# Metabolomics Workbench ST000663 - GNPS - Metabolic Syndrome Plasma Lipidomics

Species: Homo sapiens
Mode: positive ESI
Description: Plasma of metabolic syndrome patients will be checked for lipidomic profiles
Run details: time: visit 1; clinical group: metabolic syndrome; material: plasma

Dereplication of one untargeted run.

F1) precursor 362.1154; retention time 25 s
120.0795=76 "C8H10N+"
136.0759=62 "C8H10NO+ from *c1ncc(C)c(OC)c1C"
148.0634=16
149.0710=73 "C8H9N2O+ from *c1nc2ccc(OC)cc2[nH]1"
150.0918=177 "C9H12NO+ from *Cc1ncc(C)c(OC)c1C"
151.1001=27 "C9H13NO+•"
166.0865=53 "C9H12NO2+"
168.1005=54 "C9H14NO2+"
195.0225=70
214.0515=35 "C9H12NO3S+ from *S(=O)(=O)Cc1ncc(C)c(OC)c1C"
268.1228=22
279.9589=16
280.0897=16 "C16H14N3S+ (loss of CH6O4)"
280.1511=37
283.1313=13
298.1530=156 "C17H20N3O2+ (loss of O2S)"
302.0414=17
362.1162=999 "C17H20N3O4S+ precursor"
Assignment: [M+H]+ of C17H19N3O4S: Omeprazole sulfone, COc1ccc2nc(S(=O)(=O)Cc3ncc(C)c(OC)c3C)[nH]c2c1. Likely class: Benzimidazoles.
Structure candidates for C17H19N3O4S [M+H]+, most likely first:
0.92 Omeprazole sulfone, COc1ccc2nc(S(=O)(=O)Cc3ncc(C)c(OC)c3C)[nH]c2c1
0.08 something else

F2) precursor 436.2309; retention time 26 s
117.0568=492
119.0489=63 "C8H7O+"
135.0808=536 "C9H11O+"
161.0972=73
173.0934=156
191.1079=67
209.1180=999 "C12H17O3+"
251.1247=424
265.1127=78
283.1117=97
341.1734=62 "C21H25O4+ (loss of C2H9NO3)"
375.9112=56
400.1902=58
401.1422=58
401.1923=460 "C23H29O6+ (loss of H2O + NH3)"
419.2045=356 "C23H31O7+ (loss of NH3)"
434.1281=60
436.2311=671 "C23H34NO7+ precursor"
Assignment: Composition C23H34NO7+; not identified further. Likely class: Benzene and substituted derivatives.

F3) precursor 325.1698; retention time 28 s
109.0453=133 "C7H6F+ fluorobenzyl"
116.0492=28
166.0656=27
215.0857=14
221.0643=32 "C15H8FN+•"
222.0702=15
227.0699=25
234.0700=106
235.0883=19
238.0664=14 "C15H9FNO+ from *C1(c2ccc(F)cc2)OCc2cc(C#N)ccc21"
242.0946=21
246.0704=29
247.0780=61 "C17H10FN+•"
250.1019=15 "C17H13FN+ (loss of C3H9NO)"
262.1019=222 "C18H13FN+ (loss of C2H9NO)"
280.1124=23 "C18H15FNO+ (loss of C2H7N)"
307.1597=26 "C20H20FN2+ (loss of H2O)"
325.1707=999 "C20H22FN2O+ precursor"
Assignment: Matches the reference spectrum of Citalopram. Formula C20H21FN2O, ion [M+H]+, structure C1(CCCN(C)C)(c2ccc(F)cc2)OCc2cc(C#N)ccc21. Compound class: Benzenoids > Benzene and substituted derivatives.

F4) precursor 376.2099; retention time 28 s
107.0519=38
107.0840=20
135.0799=358 "C9H11O+"
149.0729=19
161.0951=95 "C11H13O+"
164.0717=47
173.0947=52 "C12H13O+"
191.1056=511 "C12H15O2+"
209.1166=615 "C12H17O3+"
263.1356=17
298.1750=18
316.1378=56
316.1868=22
323.1905=34
341.1866=27
358.2196=20
359.2236=18
376.2110=999 "C21H30NO5+ precursor"
Assignment: Tentative: Bisphenol A (2,3-dihydroxypropyl) glycidyl ether (C21H26O5, [M+NH4]+), CC(C)(c1ccc(OCC(O)CO)cc1)c1ccc(OCC2CO2)cc1, or a close isomer.

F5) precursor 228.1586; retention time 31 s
67.0563=128
91.0543=117 "C7H7+"
93.0701=69 "C7H9+"
95.0887=83
109.1013=141 "C8H13+"
119.0861=999 "C9H11+"
126.0563=143
133.0984=71
138.1259=72
151.1120=133 "C10H15O+ (loss of C2H7NO2)"
166.1232=200 "C10H16NO+ (loss of C2H6O2)"
168.1022=108 "C9H14NO2+ (loss of C3H8O)"
175.1475=86
184.1328=129 "C10H18NO2+ (loss of C2H4O)"
193.1579=87
210.1492=242 "C12H20NO2+ (loss of H2O)"
211.1332=83 "C12H19O3+ (loss of NH3)"
228.1582=440 "C12H22NO3+ precursor"
Assignment: Composition C12H22NO3+; not identified further.

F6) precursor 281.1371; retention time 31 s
69.0340=91 "C4H5O+"
98.9744=124
100.9728=70
105.0676=81
107.0848=253 "C8H11+"
111.0430=77 "C6H7O2+"
119.0848=89 "C9H11+"
129.0535=99 "C6H9O3+"
133.0629=179
135.0808=674 "C9H11O+"
147.0656=140 "C6H11O4+"
159.0016=83
204.0633=97
221.1326=65
221.1632=124
223.1309=65 "C13H19O3+ (loss of C2H2O2)"
263.1743=138
281.1397=999 "C15H21O5+ precursor"
Assignment: Composition C15H21O5+; not identified further.

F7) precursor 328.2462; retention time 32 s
85.0311=79
95.0854=41 "C7H11+"
99.0460=58
111.0793=45 "C7H11O+"
121.1033=70
133.1044=64
209.1113=57
237.1103=82
247.2118=42
269.1817=43
275.2012=88 "C18H27O2+ (loss of 2 H2O + NH3)"
293.2099=999 "C18H29O3+ (loss of H2O + NH3)"
310.1970=70
310.2162=42
311.1712=96
311.1902=47
311.2216=115 "C18H31O4+ (loss of NH3)"
328.2488=804 "C18H34NO4+ precursor"
Assignment: Composition C18H34NO4+; not identified further.

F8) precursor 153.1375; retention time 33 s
56.0535=13
67.0539=15 "C5H7+ (loss of C4H10N2)"
69.0615=8
81.0480=25
83.0611=55 "C4H7N2+ (loss of C5H10)"
84.0793=7
95.0609=113 "C5H7N2+ (loss of C4H10)"
96.0692=182
98.9802=8
108.0832=6
109.0757=54 "C6H9N2+ (loss of C3H8)"
153.1380=999 "C9H17N2+ precursor"
Assignment: Composition C9H17N2+; not identified further. Likely class: Azoles.

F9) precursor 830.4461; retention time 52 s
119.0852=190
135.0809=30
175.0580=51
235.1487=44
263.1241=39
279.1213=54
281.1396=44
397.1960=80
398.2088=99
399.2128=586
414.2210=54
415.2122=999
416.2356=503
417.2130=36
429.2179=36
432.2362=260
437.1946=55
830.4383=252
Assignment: Unknown.

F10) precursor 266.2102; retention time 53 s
79.0577=29
81.0621=45
91.0554=27
94.0643=52 "C6H8N+"
96.0466=24
105.0753=25
108.0802=37 "C7H10N+"
118.0639=54 "C8H8N+"
122.0622=38
129.0737=30
136.0756=156 "C8H10NO+"
164.0697=42
164.1420=25 "C11H18N+"
178.1591=161 "C12H20N+ (loss of C4H8O2)"
206.1550=128 "C13H20NO+ (loss of C3H8O)"
224.1654=331 "C13H22NO2+ (loss of C3H6)"
249.1486=26
266.2126=999 "C16H28NO2+ precursor"
Assignment: Composition C16H28NO2+; not identified further.

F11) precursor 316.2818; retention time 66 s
57.0720=68
71.0882=60
81.0719=82
83.0864=49 "C6H11+"
95.0856=80 "C7H11+"
121.1028=45
123.1169=51 "C9H15+"
133.0997=47 "C10H13+"
137.1330=43 "C10H17+"
141.1279=58
155.1424=53
161.1346=51
235.2454=49
245.2255=161 "C18H29+ (loss of H9NO3)"
253.2558=72
263.2370=216 "C18H31O+ (loss of 2 H2O + NH3)"
281.2467=932 "C18H33O2+ (loss of H2O + NH3)"
299.2582=999 "C18H35O3+ (loss of NH3)"
Assignment: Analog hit: Nephromopsic acid | CCCCCCCCCCCCCC1OC(=O)C(C)C1C(=O)O | [M+NH4]+ | delta -27.9949 | -CO. That gives C18H34O3 ([M+NH4]+). The link is tentative.

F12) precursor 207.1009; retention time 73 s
54.0182=18
57.0373=79
77.0391=89 "C6H5+"
79.0585=54
91.0568=67
103.0541=54 "C8H7+"
105.0704=308 "C8H9+"
107.0845=179 "C8H11+"
123.0786=20
133.0636=810 "C9H9O+ (loss of C3H6O2)"
151.0760=108 "C9H11O2+ (loss of C3H4O)"
207.1002=999 "C12H15O3+ precursor"
Assignment: Composition C12H15O3+; not identified further.

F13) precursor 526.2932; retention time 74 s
67.0580=11
119.0866=18
131.0865=23 "C10H11+"
133.1042=15
145.1002=15 "C11H13+"
147.1157=17 "C11H15+"
169.1010=13 "C13H13+"
216.0622=21 "C5H15NO6P+"
311.2378=13
337.2714=18
343.2802=12
354.2718=21
385.2728=833 "C25H37O3+"
467.2642=28
467.2842=14
508.2775=123
517.3436=11
526.2920=999 "C27H45NO7P+ precursor"
Assignment: Tentative: LPE 22:6 (C27H44NO7P, [M+H]+). Class: lysophosphatidylethanolamine.

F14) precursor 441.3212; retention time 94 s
59.0614=15
71.0866=37 "C5H11+"
89.0607=65
119.0855=64 "C9H11+"
121.0623=113
133.0876=113
147.0791=36 "C10H11O+"
165.0898=139 "C10H13O2+"
177.1231=13
184.0673=67
209.1064=28
209.1167=14
247.2026=92
291.2311=33 "C19H31O2+"
291.2449=33
315.1786=397 "C16H27O6+"
424.2108=61
441.3216=999 "C25H45O6+ precursor"
Assignment: C25H45O6+; most likely C25H44O6 as [M+H]+. No structure assigned.
Structure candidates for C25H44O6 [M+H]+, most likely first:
0.30 CCCCCCC(C)(C)c1ccc(OCCOCCOCCOCCOCCO)cc1
0.30 CCCCCCCCCc1ccc(OCCOCCOCCOCCOCCO)cc1
0.40 something else

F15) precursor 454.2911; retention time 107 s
62.0595=76 "C2H8NO+"
109.1007=17
149.0206=98
184.0726=66 "C5H15NO4P+"
282.2785=108 "C18H36NO+"
313.2725=999 "C19H37O3+"
436.2986=303
454.2888=994 "C21H45NO7P+ precursor"
Assignment: Composition C21H45NO7P+; not identified further. Likely class: Glycerophospholipids.

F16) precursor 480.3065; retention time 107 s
149.1434=25
181.0280=30
184.0710=27
185.0437=48
207.0374=42
223.0636=82
281.0505=105
297.0788=52
308.2911=26
339.2871=999 "C21H39O3+"
371.1078=29
372.9847=39
419.2513=93
462.2824=104
462.3019=54
462.3311=32
463.1451=151
480.3127=870 "C23H47NO7P+ precursor"
Assignment: [M+H]+ of LPE 18:1, C23H46NO7P (rule-based lipid annotation).

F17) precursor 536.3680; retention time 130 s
104.1065=28 "C5H14NO+"
184.0727=220 "C5H15NO4P+"
235.1532=28
237.1608=33 "C11H26O3P+"
281.0539=51
295.1889=48
353.2905=27
356.2317=23
435.1619=63
439.1590=180
457.1730=86
457.2228=41
495.2183=43
501.3914=32
513.2246=49
518.3597=122 "C27H53NO6P+ (loss of H2O)"
519.4047=58
536.3714=999 "C27H55NO7P+ precursor"
Assignment: Fragments are those of a lysophosphatidylcholine. Mass fits LPC 19:1, C27H54NO7P, as [M+H]+.

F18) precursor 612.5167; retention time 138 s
184.0750=51 "C12H10NO+"
279.2331=146 "C18H31O2+"
296.2002=72 "C20H26NO+"
314.2104=48 "C20H28NO2+"
391.3564=197 "C26H47O2+"
405.3710=157 "C27H49O2+"
417.3410=48
421.3659=48 "C27H49O3+"
435.3476=216
477.3995=48
525.3692=58
541.4567=72 "C36H61O3+ (loss of H9NO3)"
552.4376=90
559.4697=617 "C36H63O4+ (loss of 2 H2O + NH3)"
570.4506=48
577.4785=999 "C36H65O5+ (loss of H2O + NH3)"
595.4906=637 "C36H67O6+ (loss of NH3)"
612.5091=133
Assignment: C36H70NO6+; most likely C36H66O6 as [M+NH4]+. No structure assigned.

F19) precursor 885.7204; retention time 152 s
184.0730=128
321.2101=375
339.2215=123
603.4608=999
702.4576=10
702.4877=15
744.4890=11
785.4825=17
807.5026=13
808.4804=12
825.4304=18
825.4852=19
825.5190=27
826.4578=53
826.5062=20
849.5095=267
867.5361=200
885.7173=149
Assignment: Not annotated.

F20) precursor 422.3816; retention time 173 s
71.0890=75
89.0609=118
133.0880=21
149.0219=98
151.0963=275 "C6H15O4+"
184.0739=121
219.1110=26
243.1677=56
257.2496=29
277.2355=30
295.2296=92
319.2828=999 "C18H39O4+"
387.2718=88
405.2828=108
405.3496=144
422.3842=409 "C23H52NO5+ precursor"
Assignment: C23H52NO5+; most likely C23H48O5 as [M+NH4]+. No structure assigned.

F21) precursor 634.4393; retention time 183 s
119.0849=12 "C9H11+"
133.0660=24
177.0923=81
184.0720=198 "C5H15NO4P+"
184.0920=21
489.3908=12 "C31H53O4+"
491.3597=12
531.2753=97
581.4315=25
617.1819=39
634.4343=999
Assignment: Lipid: PC 25:1 (C33H64NO8P, [M+H]+).

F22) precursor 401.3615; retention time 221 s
57.0727=47
59.0633=27
67.0563=111
81.0718=44
109.1017=999 "C8H13+"
123.1109=24
127.1126=161 "C8H15O+"
141.0518=37
184.0736=33
184.0828=27
214.9534=19
239.2352=75 "C16H31O+"
289.0684=262
301.1453=42
341.0932=28
365.3383=610 "C24H45O2+ (loss of 2 H2O)"
383.3263=75
383.3507=792 "C24H47O3+ (loss of H2O)"
Assignment: C24H49O4+; most likely C24H48O4 as [M+H]+. No structure assigned. Likely class: Fatty Acyls.

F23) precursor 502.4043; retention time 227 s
133.0631=109
177.0900=252 "C11H13O2+"
184.0772=32
229.1346=72
229.1460=358 "C15H19NO+•"
313.2729=999 "C19H37O3+"
313.9252=42
442.3085=199
467.3699=811 "C28H51O5+ (loss of H2O + NH3)"
502.4105=159 "C28H56NO6+ precursor"
Assignment: Composition C28H56NO6+; not identified further. Likely class: Glycerolipids.

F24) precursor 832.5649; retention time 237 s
184.0729=149 "C5H15NO4P+"
647.4327=6
647.4548=8
688.4493=10 "C36H67NO9P+"
732.4715=16 "C42H69O8P+•"
744.4753=13 "C39H71NO10P+ (loss of C5H12O)"
796.5503=51 "C44H79NO9P+ (loss of 2 H2O)"
797.5634=9
798.5656=12
814.5547=131 "C44H81NO10P+ (loss of H2O)"
829.9089=12
832.5631=999 "C44H83NO11P+ precursor"
Assignment: Composition C44H83NO11P+; not identified further. This ion alone may not settle the call.

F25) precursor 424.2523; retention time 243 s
57.0732=122
71.0896=43
71.0956=32
108.9776=53 "C2H5OS2+"
130.9308=58
136.9721=904 "C3H5O2S2+"
164.9674=673 "C4H5O3S2+"
182.9772=986 "C4H7O4S2+"
184.0818=86
239.1480=79
295.1018=605 "C12H23O4S2+"
406.3398=103
407.2259=999 "C20H39O4S2+ (loss of NH3)"
407.2678=51
424.2515=79 "C20H42NO4S2+ precursor"
Assignment: C20H42NO4S2+; most likely C20H38O4S2 as [M+NH4]+. No structure assigned.
Structure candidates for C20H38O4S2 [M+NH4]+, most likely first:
0.29 CCCCC(CC)COC(=O)CSSCC(=O)OCC(CC)CCCC
0.14 CC(C)CCCCCOC(=O)CSSCC(=O)OCCCCCC(C)C
0.07 octyl 2-[(2-octoxy-2-oxoethyl)disulfanyl]acetate, CCCCCCCCOC(=O)CSSCC(=O)OCCCCCCCC
0.04 CCCCC(C)CCOC(=O)CSSCC(=O)OCCC(C)CCCC
0.03 CC(C)CCC(C)COC(=O)CSSCC(=O)OCC(C)CCC(C)C
0.43 something else

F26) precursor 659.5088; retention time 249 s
125.0006=13
184.0730=671 "C5H15NO4P+"
319.1880=32
395.3266=9
443.2921=28 "C24H44O5P+"
454.3639=64 "C23H53NO5P+"
597.2665=22
597.4183=22
599.4178=179
599.4437=133 "C34H64O6P+ (loss of C2H8N2)"
599.4691=22
642.4122=68
659.5002=999
Assignment: Fragments are those of a sphingomyelin. Mass fits SM 31:2;O2, C36H71N2O6P, as [M+H]+.

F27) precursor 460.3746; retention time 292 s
150.0928=63
162.0941=33
176.0705=26
177.0785=102 "C10H11NO2+•"
182.0806=92 "C9H12NO3+"
190.0836=18
201.0925=135
229.1223=29
323.2280=35
425.3305=26
425.3538=66
442.3680=999 "C29H48NO2+ (loss of H2O)"
460.3739=418 "C29H50NO3+ precursor"
Assignment: Composition C29H50NO3+; not identified further.

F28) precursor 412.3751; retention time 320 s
69.0694=10 "C5H9+"
81.0732=11
85.1013=6
101.0647=9
114.0907=22 "C6H12NO+"
129.1254=7
149.0270=8
151.0401=12
156.1384=108 "C9H18NO+"
174.1450=12
174.1590=8
184.0763=8
207.1369=9 "C13H19O2+"
297.2760=176 "C19H37O2+"
297.3004=27
412.3787=999 "C25H50NO3+ precursor"
Assignment: Composition C25H50NO3+; not identified further.

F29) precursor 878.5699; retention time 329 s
184.0721=12
431.3513=103 "C28H47O3+"
432.3578=28
601.5167=999 "C39H69O4+"
861.5403=129
Assignment: Fragments are those of a phosphatidylinositol. Mass fits PI 36:3, C45H81O13P, as [M+NH4]+.
